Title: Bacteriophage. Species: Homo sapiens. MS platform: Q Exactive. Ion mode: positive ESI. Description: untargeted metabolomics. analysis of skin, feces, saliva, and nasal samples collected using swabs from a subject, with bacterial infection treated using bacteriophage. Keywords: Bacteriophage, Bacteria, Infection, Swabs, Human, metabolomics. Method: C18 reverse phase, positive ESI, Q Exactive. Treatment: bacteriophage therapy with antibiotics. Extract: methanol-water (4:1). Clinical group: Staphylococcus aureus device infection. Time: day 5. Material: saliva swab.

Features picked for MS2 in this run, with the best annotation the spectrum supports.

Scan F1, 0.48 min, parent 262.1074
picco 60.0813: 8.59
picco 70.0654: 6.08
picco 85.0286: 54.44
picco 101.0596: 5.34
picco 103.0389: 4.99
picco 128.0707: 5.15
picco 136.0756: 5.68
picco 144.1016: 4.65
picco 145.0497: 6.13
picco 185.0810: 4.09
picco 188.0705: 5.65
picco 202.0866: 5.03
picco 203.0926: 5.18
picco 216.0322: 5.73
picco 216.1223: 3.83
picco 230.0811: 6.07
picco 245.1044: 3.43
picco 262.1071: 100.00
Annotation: The ion is C14H16NO4+.
Annotated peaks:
- m/z 262.1071 C14H16NO4+ (precursor)
- m/z 230.0811 C13H12NO3+ loss of CH4O
- m/z 202.0866 C12H12NO2+ loss of C2H4O2
- m/z 188.0705 C11H10NO2+ loss of C3H6O2
- m/z 185.0810 C9H13O4+ loss of C5H3N
- m/z 145.0497 C6H9O4+
- m/z 136.0756 C8H10NO+
- m/z 128.0707 C6H10NO2+
- m/z 103.0389 C4H7O3+
- m/z 101.0596 C5H9O2+
- m/z 85.0286 C4H5O2+
- m/z 70.0654 C4H8N+
- m/z 60.0813 C3H10N+

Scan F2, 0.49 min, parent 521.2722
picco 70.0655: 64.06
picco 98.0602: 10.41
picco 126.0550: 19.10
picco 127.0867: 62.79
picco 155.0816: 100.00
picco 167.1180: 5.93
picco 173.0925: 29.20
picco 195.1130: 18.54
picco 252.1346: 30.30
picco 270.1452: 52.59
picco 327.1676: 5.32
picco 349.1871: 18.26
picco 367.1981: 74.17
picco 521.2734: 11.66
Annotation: Ion C24H37N6O7+, likely [M+H]+ of C24H36N6O7; structure open. Class: Polypeptides.
Possible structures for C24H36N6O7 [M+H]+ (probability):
- NCC(=O)N1CCCC1C(=O)N1CCCC1C(=O)N1CCCC1C(=O)N1CCCC1C(=O)NCC(=O)O (in silico), p=0.19
- O=C(NCC(=O)N1CCCC1C(=O)N1CCCC1C(=O)NCC(=O)N1CCCC1C(=O)O)C1CCCN1, p=0.11
- none of these, p=0.70
Annotated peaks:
- m/z 521.2734 C24H37N6O7+ (precursor)
- m/z 367.1981 C17H27N4O5+
- m/z 349.1871 C17H25N4O4+
- m/z 270.1452 C12H20N3O4+
- m/z 252.1346 C12H18N3O3+
- m/z 195.1130 C10H15N2O2+
- m/z 173.0925 C7H13N2O3+
- m/z 167.1180 C9H15N2O+
- m/z 155.0816 C7H11N2O2+
- m/z 127.0867 C6H11N2O+
- m/z 126.0550 C6H8NO2+
- m/z 98.0602 C5H8NO+
- m/z 70.0655 C4H8N+

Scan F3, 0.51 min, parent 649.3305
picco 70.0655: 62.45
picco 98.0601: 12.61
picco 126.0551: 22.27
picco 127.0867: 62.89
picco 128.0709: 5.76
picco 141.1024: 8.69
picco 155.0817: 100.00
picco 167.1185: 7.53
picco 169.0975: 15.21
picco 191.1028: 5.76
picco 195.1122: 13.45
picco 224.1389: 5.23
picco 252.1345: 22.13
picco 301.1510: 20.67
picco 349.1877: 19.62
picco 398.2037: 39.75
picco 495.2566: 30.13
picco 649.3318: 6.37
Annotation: Ion C29H45N8O9+, likely [M+H]+ of C29H44N8O9; structure open. Class: Polypeptides.
Annotated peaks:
- m/z 649.3318 C29H45N8O9+ (precursor)
- m/z 495.2566 C22H35N6O7+
- m/z 398.2037 C17H28N5O6+
- m/z 252.1345 C12H18N3O3+
- m/z 224.1389 C11H18N3O2+
- m/z 195.1122 C10H15N2O2+
- m/z 191.1028 C7H15N2O4+
- m/z 169.0975 C8H13N2O2+
- m/z 167.1185 C9H15N2O+
- m/z 155.0817 C7H11N2O2+
- m/z 141.1024 C7H13N2O+
- m/z 128.0709 C6H10NO2+
- m/z 127.0867 C6H11N2O+
- m/z 126.0551 C6H8NO2+
- m/z 98.0601 C5H8NO+
- m/z 70.0655 C4H8N+

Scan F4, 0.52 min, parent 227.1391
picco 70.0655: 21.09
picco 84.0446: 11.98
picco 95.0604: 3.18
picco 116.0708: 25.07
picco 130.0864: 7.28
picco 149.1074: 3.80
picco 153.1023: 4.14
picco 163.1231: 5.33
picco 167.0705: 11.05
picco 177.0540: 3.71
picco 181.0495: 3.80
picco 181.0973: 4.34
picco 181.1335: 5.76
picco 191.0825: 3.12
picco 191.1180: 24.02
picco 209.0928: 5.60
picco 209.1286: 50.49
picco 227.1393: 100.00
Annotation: Ion C11H19N2O3+, likely [M+H]+ of C11H18N2O3; structure open.
Annotated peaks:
- m/z 227.1393 C11H19N2O3+ (precursor)
- m/z 209.1286 C11H17N2O2+ loss of H2O
- m/z 191.1180 C11H15N2O+ loss of 2 H2O
- m/z 181.1335 C10H17N2O+ loss of CH2O2
- m/z 181.0973 C9H13N2O2+ loss of C2H6O
- m/z 167.0705 C9H11O3+ loss of C2H8N2
- m/z 163.1231 C10H15N2+ loss of CH2O2 + H2O
- m/z 153.1023 C8H13N2O+ loss of C3H6O2
- m/z 149.1074 C9H13N2+ loss of C2H6O3
- m/z 130.0864 C6H12NO2+ loss of C5H7NO
- m/z 116.0708 C5H10NO2+
- m/z 95.0604 C5H7N2+
- m/z 84.0446 C4H6NO+
- m/z 70.0655 C4H8N+

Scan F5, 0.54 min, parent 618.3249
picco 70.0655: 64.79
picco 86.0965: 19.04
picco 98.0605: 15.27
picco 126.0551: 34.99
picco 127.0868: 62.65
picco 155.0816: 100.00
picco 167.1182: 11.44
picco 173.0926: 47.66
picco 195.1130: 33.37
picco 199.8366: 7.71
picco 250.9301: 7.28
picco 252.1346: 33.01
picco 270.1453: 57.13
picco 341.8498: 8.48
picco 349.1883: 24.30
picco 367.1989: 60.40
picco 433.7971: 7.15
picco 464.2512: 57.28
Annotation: Ion C29H44N7O8+, likely [M+H]+ of C29H43N7O8; structure open. Class: Polypeptides.
Possible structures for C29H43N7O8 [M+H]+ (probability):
- NCC(=O)N1CCCC1C(=O)N1CCCC1C(=O)N1CCCC1C(=O)N1CCCC1C(=O)N1CCCC1C(=O)NCC(=O)O (in silico), p=0.20
- none of these, p=0.80
Annotated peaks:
- m/z 464.2512 C22H34N5O6+
- m/z 367.1989 C17H27N4O5+
- m/z 349.1883 C17H25N4O4+
- m/z 252.1346 C12H18N3O3+
- m/z 195.1130 C10H15N2O2+
- m/z 173.0926 C7H13N2O3+
- m/z 167.1182 C9H15N2O+
- m/z 155.0816 C7H11N2O2+
- m/z 127.0868 C6H11N2O+
- m/z 126.0551 C6H8NO2+
- m/z 98.0605 C5H8NO+
- m/z 86.0965 C5H12N+
- m/z 70.0655 C4H8N+

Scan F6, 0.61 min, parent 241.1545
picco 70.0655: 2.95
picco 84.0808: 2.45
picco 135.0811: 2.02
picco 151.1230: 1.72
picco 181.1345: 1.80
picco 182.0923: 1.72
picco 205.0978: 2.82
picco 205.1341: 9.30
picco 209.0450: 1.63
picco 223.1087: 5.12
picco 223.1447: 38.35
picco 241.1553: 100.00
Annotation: The ion is C12H21N2O3+.
Annotated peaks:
- m/z 241.1553 C12H21N2O3+ (precursor)
- m/z 223.1447 C12H19N2O2+ loss of H2O
- m/z 205.1341 C12H17N2O+ loss of 2 H2O
- m/z 181.1345 C10H17N2O+ loss of C2H4O2
- m/z 151.1230 C9H15N2+ loss of C3H6O3
- m/z 135.0811 C9H11O+
- m/z 84.0808 C5H10N+
- m/z 70.0655 C4H8N+

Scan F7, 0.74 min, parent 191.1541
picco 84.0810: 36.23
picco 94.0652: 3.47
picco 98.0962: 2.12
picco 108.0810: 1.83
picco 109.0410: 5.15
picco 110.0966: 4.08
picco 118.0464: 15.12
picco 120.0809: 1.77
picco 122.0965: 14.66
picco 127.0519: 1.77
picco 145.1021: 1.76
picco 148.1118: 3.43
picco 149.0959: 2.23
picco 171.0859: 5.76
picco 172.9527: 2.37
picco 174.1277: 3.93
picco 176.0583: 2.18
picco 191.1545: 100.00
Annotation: The ion is C12H19N2+.
Annotated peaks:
- m/z 191.1545 C12H19N2+ (precursor)
- m/z 174.1277 C12H16N+ loss of NH3
- m/z 148.1118 C10H14N+ loss of C2H5N
- m/z 145.1021 C11H13+ loss of CH6N2
- m/z 122.0965 C8H12N+ loss of C4H7N
- m/z 120.0809 C8H10N+ loss of C4H9N
- m/z 110.0966 C7H12N+ loss of C5H7N
- m/z 108.0810 C7H10N+ loss of C5H9N
- m/z 98.0962 C6H12N+ loss of C6H7N
- m/z 94.0652 C6H8N+ loss of C6H11N
- m/z 84.0810 C5H10N+

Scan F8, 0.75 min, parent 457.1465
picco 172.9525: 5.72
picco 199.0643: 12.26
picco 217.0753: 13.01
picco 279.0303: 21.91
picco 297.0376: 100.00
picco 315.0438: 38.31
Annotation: Unknown.

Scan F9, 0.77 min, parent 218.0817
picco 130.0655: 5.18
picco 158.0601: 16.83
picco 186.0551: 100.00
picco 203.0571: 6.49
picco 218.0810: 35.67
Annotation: Ion C12H12NO3+, likely [M+H]+ of C12H11NO3; structure open.
Annotated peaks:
- m/z 218.0810 C12H12NO3+ (precursor)
- m/z 186.0551 C11H8NO2+ loss of CH4O
- m/z 158.0601 C10H8NO+ loss of C2H4O2
- m/z 130.0655 C9H8N+ loss of C3H4O3

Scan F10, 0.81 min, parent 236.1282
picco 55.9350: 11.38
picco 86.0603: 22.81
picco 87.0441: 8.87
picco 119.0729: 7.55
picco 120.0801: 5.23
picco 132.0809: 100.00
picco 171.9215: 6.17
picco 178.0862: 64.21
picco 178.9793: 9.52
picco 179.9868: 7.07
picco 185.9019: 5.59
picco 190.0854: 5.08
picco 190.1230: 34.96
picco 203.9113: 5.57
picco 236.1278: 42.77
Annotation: Ion C13H18NO3+, likely [M+H]+ of C13H17NO3; structure open. Class: Carboxylic acids and derivatives.
Possible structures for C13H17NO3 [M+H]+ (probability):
- 2-(3-oxobutylamino)-3-phenylpropanoic acid, CC(=O)CCNC(Cc1ccccc1)C(=O)O, p=0.50
- none of these, p=0.50
Annotated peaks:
- m/z 236.1278 C13H18NO3+ (precursor)
- m/z 190.1230 C12H16NO+ loss of CH2O2
- m/z 190.0854 C11H12NO2+ loss of C2H6O
- m/z 178.0862 C10H12NO2+ loss of C3H6O
- m/z 132.0809 C9H10N+
- m/z 120.0801 C8H10N+
- m/z 87.0441 C4H7O2+
- m/z 86.0603 C4H8NO+

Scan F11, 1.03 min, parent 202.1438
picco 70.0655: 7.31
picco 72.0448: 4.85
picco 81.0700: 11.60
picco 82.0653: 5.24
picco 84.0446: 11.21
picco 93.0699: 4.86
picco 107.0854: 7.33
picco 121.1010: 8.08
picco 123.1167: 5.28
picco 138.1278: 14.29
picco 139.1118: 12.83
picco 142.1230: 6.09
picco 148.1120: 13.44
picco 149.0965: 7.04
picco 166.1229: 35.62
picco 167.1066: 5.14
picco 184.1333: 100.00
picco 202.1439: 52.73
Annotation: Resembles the [M+H]+ spectrum of swainsonine (OC1CN2CCCC(O)C2C1O, m/z 174.1125); the precursor differs by +C2H4. Ion C10H20NO3+, neutral C10H19NO3. The formula is firmer than the structure.
Annotated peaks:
- m/z 202.1439 C10H20NO3+ (precursor)
- m/z 184.1333 C10H18NO2+ loss of H2O
- m/z 166.1229 C10H16NO+ loss of 2 H2O
- m/z 148.1120 C10H14N+ loss of 3 H2O
- m/z 138.1278 C9H16N+ loss of CH2O2 + H2O
- m/z 121.1010 C9H13+ loss of CH7NO3
- m/z 107.0854 C8H11+ loss of C2H9NO3
- m/z 93.0699 C7H9+
- m/z 82.0653 C5H8N+
- m/z 81.0700 C6H9+
- m/z 70.0655 C4H8N+

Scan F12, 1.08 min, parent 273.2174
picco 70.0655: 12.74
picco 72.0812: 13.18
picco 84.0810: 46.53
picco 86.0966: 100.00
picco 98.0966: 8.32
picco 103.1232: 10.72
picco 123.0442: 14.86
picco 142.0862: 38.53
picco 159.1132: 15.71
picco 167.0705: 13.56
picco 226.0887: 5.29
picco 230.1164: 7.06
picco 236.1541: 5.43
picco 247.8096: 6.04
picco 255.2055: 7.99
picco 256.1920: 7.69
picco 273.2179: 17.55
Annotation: Ion C14H29N2O3+, likely [M+H]+ of C14H28N2O3; structure open.
Annotated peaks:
- m/z 273.2179 C14H29N2O3+ (precursor)
- m/z 256.1920 C14H26NO3+ loss of NH3
- m/z 159.1132 C7H15N2O2+
- m/z 142.0862 C7H12NO2+
- m/z 123.0442 C7H7O2+
- m/z 103.1232 C5H15N2+
- m/z 98.0966 C6H12N+
- m/z 86.0966 C5H12N+
- m/z 84.0810 C5H10N+
- m/z 72.0812 C4H10N+
- m/z 70.0655 C4H8N+

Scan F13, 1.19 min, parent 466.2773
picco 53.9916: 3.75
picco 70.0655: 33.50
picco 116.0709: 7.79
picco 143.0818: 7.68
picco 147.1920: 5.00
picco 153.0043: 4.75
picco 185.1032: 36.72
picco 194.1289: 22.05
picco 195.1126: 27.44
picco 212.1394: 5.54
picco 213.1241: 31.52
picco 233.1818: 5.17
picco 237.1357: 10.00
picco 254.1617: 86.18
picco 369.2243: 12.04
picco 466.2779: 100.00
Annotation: Ion C21H36N7O5+, likely [M+H]+ of C21H35N7O5; structure open. Class: Polypeptides.
Possible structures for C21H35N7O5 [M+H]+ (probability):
- N=C(N)NCCCC(NC(=O)C1CCCN1)C(=O)N1CCCC1C(=O)N1CCCC1C(=O)O (in silico), p=0.19
- N=C(N)NCCCC(N)C(=O)N1CCCC1C(=O)N1CCCC1C(=O)N1CCCC1C(=O)O (in silico), p=0.03
- none of these, p=0.78
Annotated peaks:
- m/z 466.2779 C21H36N7O5+ (precursor)
- m/z 369.2243 C16H29N6O4+ loss of C5H7NO
- m/z 254.1617 C11H20N5O2+
- m/z 237.1357 C11H17N4O2+
- m/z 213.1241 C10H17N2O3+
- m/z 212.1394 C10H18N3O2+
- m/z 195.1126 C10H15N2O2+
- m/z 194.1289 C10H16N3O+
- m/z 185.1032 C7H13N4O2+
- m/z 153.0043 C4HN4O3+
- m/z 143.0818 C6H11N2O2+
- m/z 116.0709 C5H10NO2+
- m/z 70.0655 C4H8N+

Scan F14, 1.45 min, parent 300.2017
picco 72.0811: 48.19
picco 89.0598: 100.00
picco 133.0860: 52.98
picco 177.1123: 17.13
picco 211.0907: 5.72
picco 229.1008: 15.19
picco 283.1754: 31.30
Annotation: The ion is C12H30NO7+.
Annotated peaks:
- m/z 283.1754 C12H27O7+ loss of NH3
- m/z 133.0860 C6H13O3+
- m/z 89.0598 C4H9O2+

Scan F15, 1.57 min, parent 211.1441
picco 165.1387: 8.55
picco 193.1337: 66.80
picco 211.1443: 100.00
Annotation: Ion C11H19N2O2+, likely [M+H]+ of C11H18N2O2; structure open.
Possible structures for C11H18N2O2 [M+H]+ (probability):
- 8-(1H-imidazol-5-yl)octanoic acid, O=C(O)CCCCCCCc1cnc[nH]1, p=0.49
- none of these, p=0.51
Annotated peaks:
- m/z 211.1443 C11H19N2O2+ (precursor)
- m/z 193.1337 C11H17N2O+ loss of H2O
- m/z 165.1387 C10H17N2+ loss of CH2O2

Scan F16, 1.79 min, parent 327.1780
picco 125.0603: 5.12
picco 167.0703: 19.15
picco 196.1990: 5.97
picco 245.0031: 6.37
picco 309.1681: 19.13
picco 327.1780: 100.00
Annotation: The ion is C15H28NaO6+.
Annotated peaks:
- m/z 327.1780 C15H28NaO6+ (precursor)
- m/z 309.1681 C15H26NaO5+ loss of H2O
- m/z 167.0703 C9H11O3+
- m/z 125.0603 C7H9O2+

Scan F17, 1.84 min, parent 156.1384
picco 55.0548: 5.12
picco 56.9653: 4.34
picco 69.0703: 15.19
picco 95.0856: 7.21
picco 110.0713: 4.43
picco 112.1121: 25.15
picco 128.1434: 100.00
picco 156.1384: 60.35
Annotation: The ion is C9H18NO+.
Annotated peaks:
- m/z 156.1384 C9H18NO+ (precursor)
- m/z 128.1434 C8H18N+ loss of CO
- m/z 112.1121 C7H14N+ loss of C2H4O
- m/z 95.0856 C7H11+ loss of C2H7NO
- m/z 69.0703 C5H9+ loss of C4H9NO
- m/z 55.0548 C4H7+

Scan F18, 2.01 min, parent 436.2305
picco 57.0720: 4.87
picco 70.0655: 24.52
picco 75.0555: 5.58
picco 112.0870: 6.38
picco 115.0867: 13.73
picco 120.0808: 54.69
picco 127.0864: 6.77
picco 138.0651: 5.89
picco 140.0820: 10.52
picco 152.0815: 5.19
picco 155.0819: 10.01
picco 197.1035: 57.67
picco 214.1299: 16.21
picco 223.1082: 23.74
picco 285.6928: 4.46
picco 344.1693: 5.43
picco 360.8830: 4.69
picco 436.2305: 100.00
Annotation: Ion C19H30N7O5+, likely [M+H]+ of C19H29N7O5; structure open. Class: Polypeptides.
Annotated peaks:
- m/z 436.2305 C19H30N7O5+ (precursor)
- m/z 344.1693 C12H22N7O5+ loss of C7H8
- m/z 223.1082 C11H15N2O3+
- m/z 214.1299 C8H16N5O2+
- m/z 197.1035 C8H13N4O2+
- m/z 155.0819 C7H11N2O2+
- m/z 152.0815 C7H10N3O+
- m/z 140.0820 C6H10N3O+
- m/z 127.0864 C6H11N2O+
- m/z 120.0808 C8H10N+
- m/z 115.0867 C5H11N2O+
- m/z 112.0870 C5H10N3+
- m/z 75.0555 C2H7N2O+
- m/z 70.0655 C4H8N+

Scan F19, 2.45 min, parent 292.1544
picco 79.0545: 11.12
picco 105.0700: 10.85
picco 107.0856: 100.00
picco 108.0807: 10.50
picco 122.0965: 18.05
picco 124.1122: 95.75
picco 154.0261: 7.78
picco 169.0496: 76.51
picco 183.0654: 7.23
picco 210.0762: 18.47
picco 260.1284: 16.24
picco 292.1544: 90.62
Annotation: The ion is C16H22NO4+.
Annotated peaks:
- m/z 292.1544 C16H22NO4+ (precursor)
- m/z 260.1284 C15H18NO3+ loss of CH4O
- m/z 210.0762 C10H12NO4+ loss of C6H10
- m/z 183.0654 C9H11O4+
- m/z 169.0496 C8H9O4+
- m/z 124.1122 C8H14N+
- m/z 122.0965 C8H12N+
- m/z 108.0807 C7H10N+
- m/z 107.0856 C8H11+
- m/z 105.0700 C8H9+
- m/z 79.0545 C6H7+

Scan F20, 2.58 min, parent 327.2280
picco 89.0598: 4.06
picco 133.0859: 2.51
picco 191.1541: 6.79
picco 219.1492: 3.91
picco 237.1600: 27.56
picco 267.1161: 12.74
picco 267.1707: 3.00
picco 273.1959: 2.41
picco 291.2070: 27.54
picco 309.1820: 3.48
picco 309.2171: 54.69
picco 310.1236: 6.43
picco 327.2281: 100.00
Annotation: Best ion formula, uncertain: C17H31N2O4+.
Annotated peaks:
- m/z 327.2281 C17H31N2O4+ (precursor)
- m/z 309.2171 C17H29N2O3+ loss of H2O
- m/z 291.2070 C17H27N2O2+ loss of 2 H2O
- m/z 273.1959 C17H25N2O+ loss of 3 H2O
- m/z 267.1707 C14H23N2O3+ loss of C3H8O
- m/z 237.1600 C13H21N2O2+ loss of C4H10O2
- m/z 191.1541 C12H19N2+

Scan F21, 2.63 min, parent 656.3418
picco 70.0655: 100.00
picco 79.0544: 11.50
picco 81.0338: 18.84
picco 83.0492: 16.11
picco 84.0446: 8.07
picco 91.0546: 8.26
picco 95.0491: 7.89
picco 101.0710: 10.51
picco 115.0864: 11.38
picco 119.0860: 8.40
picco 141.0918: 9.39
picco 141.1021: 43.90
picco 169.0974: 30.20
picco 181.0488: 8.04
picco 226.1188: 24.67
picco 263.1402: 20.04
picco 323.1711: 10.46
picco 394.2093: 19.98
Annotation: Ion C32H46N7O8+, likely [M+H]+ of C32H45N7O8; structure open. Class: Polypeptides.
Possible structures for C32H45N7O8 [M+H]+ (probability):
- CC(N)C(=O)N1CCCC1C(=O)N1CCCC1C(=O)NC(CCC(N)=O)C(=O)N1CCCC1C(=O)NC(Cc1ccccc1)C(=O)O (in silico), p=0.22
- none of these, p=0.78
Annotated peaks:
- m/z 394.2093 C18H28N5O5+
- m/z 263.1402 C14H19N2O3+
- m/z 226.1188 C10H16N3O3+
- m/z 181.0488 C9H9O4+
- m/z 169.0974 C8H13N2O2+
- m/z 141.1021 C7H13N2O+
- m/z 141.0918 C8H13O2+
- m/z 119.0860 C9H11+
- m/z 115.0864 C5H11N2O+
- m/z 101.0710 C4H9N2O+
- m/z 95.0491 C6H7O+
- m/z 91.0546 C7H7+
- m/z 84.0446 C4H6NO+
- m/z 83.0492 C5H7O+
- m/z 81.0338 C5H5O+
- m/z 79.0544 C6H7+
- m/z 70.0655 C4H8N+

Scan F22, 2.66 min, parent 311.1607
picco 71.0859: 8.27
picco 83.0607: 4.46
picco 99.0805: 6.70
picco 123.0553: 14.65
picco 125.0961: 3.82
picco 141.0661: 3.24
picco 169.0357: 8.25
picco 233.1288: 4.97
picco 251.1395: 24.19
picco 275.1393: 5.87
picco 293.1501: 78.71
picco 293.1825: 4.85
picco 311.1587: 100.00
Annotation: The ion is C15H23N2O5+.
Annotated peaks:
- m/z 311.1587 C15H23N2O5+ (precursor)
- m/z 293.1501 C15H21N2O4+ loss of H2O
- m/z 275.1393 C15H19N2O3+ loss of 2 H2O
- m/z 251.1395 C13H19N2O3+ loss of C2H4O2
- m/z 233.1288 C13H17N2O2+ loss of C2H6O3
- m/z 141.0661 C6H9N2O2+
- m/z 125.0961 C8H13O+
- m/z 123.0553 C6H7N2O+
- m/z 99.0805 C6H11O+
- m/z 83.0607 C4H7N2+
- m/z 71.0859 C5H11+

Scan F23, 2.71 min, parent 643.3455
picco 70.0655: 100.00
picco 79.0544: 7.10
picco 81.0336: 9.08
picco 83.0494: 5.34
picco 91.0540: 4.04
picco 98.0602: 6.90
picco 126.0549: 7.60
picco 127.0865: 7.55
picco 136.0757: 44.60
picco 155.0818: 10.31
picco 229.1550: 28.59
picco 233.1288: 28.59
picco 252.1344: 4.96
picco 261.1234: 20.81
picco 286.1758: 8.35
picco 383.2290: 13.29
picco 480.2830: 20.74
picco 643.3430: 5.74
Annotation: Ion C32H47N6O8+, likely [M+H]+ of C32H46N6O8; structure open. Class: Polypeptides.
Possible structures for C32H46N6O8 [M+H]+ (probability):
- CCC(C)C(NC(=O)C1CCCN1C(=O)CNC(=O)C1CCCN1C(=O)C1CCCN1C(=O)C(N)Cc1ccc(O)cc1)C(=O)O (in silico), p=0.09
- CC(C)CC(NC(=O)C1CCCN1C(=O)CNC(=O)C1CCCN1C(=O)C1CCCN1C(=O)C(N)Cc1ccc(O)cc1)C(=O)O (in silico), p=0.07
- none of these, p=0.84
Annotated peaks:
- m/z 643.3430 C32H47N6O8+ (precursor)
- m/z 480.2830 C23H38N5O6+
- m/z 383.2290 C18H31N4O5+
- m/z 286.1758 C13H24N3O4+
- m/z 261.1234 C14H17N2O3+
- m/z 252.1344 C12H18N3O3+
- m/z 233.1288 C13H17N2O2+
- m/z 229.1550 C11H21N2O3+
- m/z 155.0818 C7H11N2O2+
- m/z 136.0757 C8H10NO+
- m/z 127.0865 C6H11N2O+
- m/z 126.0549 C6H8NO2+
- m/z 98.0602 C5H8NO+
- m/z 91.0540 C7H7+
- m/z 83.0494 C5H7O+
- m/z 81.0336 C5H5O+
- m/z 79.0544 C6H7+
- m/z 70.0655 C4H8N+

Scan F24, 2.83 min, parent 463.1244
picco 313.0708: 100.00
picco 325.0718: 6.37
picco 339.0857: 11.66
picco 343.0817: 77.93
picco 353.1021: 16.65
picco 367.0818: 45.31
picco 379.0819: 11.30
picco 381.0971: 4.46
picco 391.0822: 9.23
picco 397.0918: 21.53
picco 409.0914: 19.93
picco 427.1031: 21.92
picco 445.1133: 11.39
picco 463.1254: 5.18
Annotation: The ion is C22H23O11+.
Annotated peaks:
- m/z 463.1254 C22H23O11+ (precursor)
- m/z 445.1133 C22H21O10+ loss of H2O
- m/z 427.1031 C22H19O9+ loss of 2 H2O
- m/z 409.0914 C22H17O8+ loss of 3 H2O
- m/z 397.0918 C21H17O8+ loss of CH6O3
- m/z 391.0822 C22H15O7+ loss of H8O4
- m/z 381.0971 C21H17O7+ loss of CH6O4
- m/z 379.0819 C21H15O7+ loss of CH8O4
- m/z 367.0818 C20H15O7+ loss of C2H8O4
- m/z 353.1021 C20H17O6+
- m/z 343.0817 C18H15O7+
- m/z 339.0857 C19H15O6+
- m/z 325.0718 C18H13O6+
- m/z 313.0708 C17H13O6+

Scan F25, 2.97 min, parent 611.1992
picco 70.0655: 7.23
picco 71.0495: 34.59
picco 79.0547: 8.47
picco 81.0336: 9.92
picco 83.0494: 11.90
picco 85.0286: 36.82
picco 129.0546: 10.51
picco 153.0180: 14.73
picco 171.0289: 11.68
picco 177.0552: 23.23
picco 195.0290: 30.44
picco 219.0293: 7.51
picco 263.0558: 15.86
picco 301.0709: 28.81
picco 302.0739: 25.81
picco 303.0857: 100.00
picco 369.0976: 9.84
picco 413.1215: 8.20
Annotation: [M+H]+ of C28H34O15: Neohesperidin, COc1ccc(C2CC(=O)c3c(O)cc(OC4OC(CO)C(O)C(O)C4OC4OC(C)C(O)C(O)C4O)cc3O2)cc1O, or an isomer much like it.
Possible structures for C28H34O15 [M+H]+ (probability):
- Hesperidin, COc1ccc(C2CC(=O)c3c(O)cc(OC4OC(COC5OC(C)C(O)C(O)C5O)C(O)C(O)C4O)cc3O2)cc1O, p=0.30
- Neohesperidin, COc1ccc(C2CC(=O)c3c(O)cc(OC4OC(CO)C(O)C(O)C4OC4OC(C)C(O)C(O)C4O)cc3O2)cc1O, p=0.18
- Clematin, COc1cc(C2CC(=O)c3c(O)cc(OC4OC(COC5OC(C)C(O)C(O)C5O)C(O)C(O)C4O)cc3O2)ccc1O, p=0.04
- none of these, p=0.48
Annotated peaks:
- m/z 369.0976 C20H17O7+
- m/z 303.0857 C16H15O6+
- m/z 301.0709 C16H13O6+
- m/z 263.0558 C13H11O6+
- m/z 219.0293 C11H7O5+
- m/z 195.0290 C9H7O5+
- m/z 177.0552 C10H9O3+
- m/z 171.0289 C7H7O5+
- m/z 153.0180 C7H5O4+
- m/z 129.0546 C6H9O3+
- m/z 85.0286 C4H5O2+
- m/z 83.0494 C5H7O+
- m/z 81.0336 C5H5O+
- m/z 79.0547 C6H7+
- m/z 71.0495 C4H7O+

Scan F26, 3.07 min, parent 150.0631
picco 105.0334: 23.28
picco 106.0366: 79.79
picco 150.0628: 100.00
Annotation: No confident match or formula.

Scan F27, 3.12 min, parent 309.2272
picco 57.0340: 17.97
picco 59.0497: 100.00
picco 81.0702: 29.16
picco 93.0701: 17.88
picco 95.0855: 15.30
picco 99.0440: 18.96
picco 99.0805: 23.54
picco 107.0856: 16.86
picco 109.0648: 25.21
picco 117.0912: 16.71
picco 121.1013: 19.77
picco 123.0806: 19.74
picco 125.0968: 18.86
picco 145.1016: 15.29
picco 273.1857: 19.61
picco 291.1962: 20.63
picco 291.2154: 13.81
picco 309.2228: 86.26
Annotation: Best ion formula, uncertain: C15H33O6+.
Possible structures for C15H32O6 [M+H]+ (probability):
- PPG (5), CC(O)COC(C)COC(C)COC(C)COC(C)CO, p=0.14
- 1,2,3-Tris((1-ethoxy)ethoxy)propane, CCOC(C)OCC(COC(C)OCC)OC(C)OCC, p=0.06
- 2-[2-(2-hydroxypropoxy)propoxy]-7-methyloctane-1,5,7-triol, CC(O)COC(C)COC(CO)CCC(O)CC(C)(C)O, p=0.04
- none of these, p=0.76
Annotated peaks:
- m/z 145.1016 C11H13+
- m/z 125.0968 C8H13O+
- m/z 123.0806 C8H11O+
- m/z 121.1013 C9H13+
- m/z 117.0912 C6H13O2+
- m/z 109.0648 C7H9O+
- m/z 107.0856 C8H11+
- m/z 99.0805 C6H11O+
- m/z 99.0440 C5H7O2+
- m/z 95.0855 C7H11+
- m/z 93.0701 C7H9+
- m/z 81.0702 C6H9+
- m/z 59.0497 C3H7O+
- m/z 57.0340 C3H5O+

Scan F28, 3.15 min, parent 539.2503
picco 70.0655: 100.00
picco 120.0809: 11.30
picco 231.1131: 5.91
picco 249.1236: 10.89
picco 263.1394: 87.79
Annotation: The ion is C28H35N4O7+. Class: Polypeptides.
Annotated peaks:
- m/z 263.1394 C14H19N2O3+
- m/z 249.1236 C13H17N2O3+
- m/z 231.1131 C13H15N2O2+
- m/z 120.0809 C8H10N+
- m/z 70.0655 C4H8N+

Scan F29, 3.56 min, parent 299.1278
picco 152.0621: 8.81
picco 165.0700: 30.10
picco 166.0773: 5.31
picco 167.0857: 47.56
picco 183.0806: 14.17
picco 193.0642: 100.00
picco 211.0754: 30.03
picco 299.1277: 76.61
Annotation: Ion C18H19O4+, likely [M+H]+ of C18H18O4; structure open.
Annotated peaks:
- m/z 299.1277 C18H19O4+ (precursor)
- m/z 211.0754 C14H11O2+ loss of C4H8O2
- m/z 193.0642 C14H9O+
- m/z 183.0806 C13H11O+
- m/z 167.0857 C13H11+
- m/z 165.0700 C13H9+
